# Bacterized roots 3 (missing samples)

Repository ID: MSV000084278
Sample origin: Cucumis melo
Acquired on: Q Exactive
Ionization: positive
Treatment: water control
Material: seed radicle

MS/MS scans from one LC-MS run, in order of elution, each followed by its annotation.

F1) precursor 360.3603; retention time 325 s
91.0536:38[C7H7+] 268.2981:24[C18H38N+ (loss of C7H8)] 360.3601:100[C25H46N+ precursor]
Best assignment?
Cetalkonium, CCCCCCCCCCCCCCCC[N+](C)(C)Cc1ccccc1 or a close isomer (C25H46N, [M]+). Likely class: Benzene and substituted derivatives.
Structure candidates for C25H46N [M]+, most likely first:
- Cetalkonium, CCCCCCCCCCCCCCCC[N+](C)(C)Cc1ccccc1: 0.95
- none of these: 0.05

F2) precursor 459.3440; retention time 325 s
81.0695:42[C6H9+] 93.0694:8[C7H9+] 95.0849:100[C7H11+] 107.0849:8[C8H11+] 109.1005:18[C8H13+] 121.1004:7[C9H13+] 133.1002:14[C10H13+] 135.1160:6[C10H15+] 137.1317:45[C10H17+] 157.1006:6[C12H13+] 253.1942:9[C19H25+] 389.3174:8 407.3286:88 425.3377:14
Identity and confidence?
The ion is C29H47O4+. Likely class: Steroids and steroid derivatives.

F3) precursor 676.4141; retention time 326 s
79.0540:9[C6H7+] 81.0696:12[C6H9+] 83.0850:6[C6H11+] 93.0693:8[C7H9+] 95.0849:12[C7H11+] 97.0645:6[C6H9O+] 105.0691:6[C8H9+] 107.0849:6[C8H11+] 109.1006:9[C8H13+] 121.1006:9[C9H13+] 131.0850:6[C10H11+] 133.1006:6[C10H13+] 184.0728:9[C5H15NO4P+] 535.3957:100[C32H55O6+]
Annotation?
The ion is C34H63NO10P+.

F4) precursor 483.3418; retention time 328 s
89.0592:18 123.0410:12[C5H8NaO2+] 133.0847:12 165.0875:97[C8H14NaO2+] 179.1031:59[C9H16NaO2+] 337.2468:9[C22H34NaO+] 365.2791:13[C24H38NaO+] 366.2874:35[C24H39NaO+•] 395.2912:13 396.2975:15[C25H41NaO2+•] 409.3057:13 411.2820:9 465.3307:80[C29H46NaO3+ (loss of H2O)] 483.3403:100[C29H48NaO4+ precursor]
What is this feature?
The ion is C29H48NaO4+. Likely class: Steroids and steroid derivatives. Another ion of the same compound would help confirm this.

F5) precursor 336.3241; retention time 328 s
81.0695:92[C6H9+] 83.0851:66[C6H11+] 93.0693:25[C7H9+] 95.0849:100[C7H11+] 97.1006:61[C7H13+] 109.1004:76[C8H13+] 121.1004:36[C9H13+] 123.1160:42[C9H15+] 133.1002:26[C10H13+] 135.1160:32[C10H15+] 147.1157:26[C11H15+] 301.2870:53[C22H37+ (loss of H2O + NH3)] 319.2974:84[C22H39O+ (loss of NH3)] 336.3239:41[C22H42NO+ precursor]
Best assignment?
Ion C22H42NO+, likely [M+H]+ of C22H41NO; structure open.
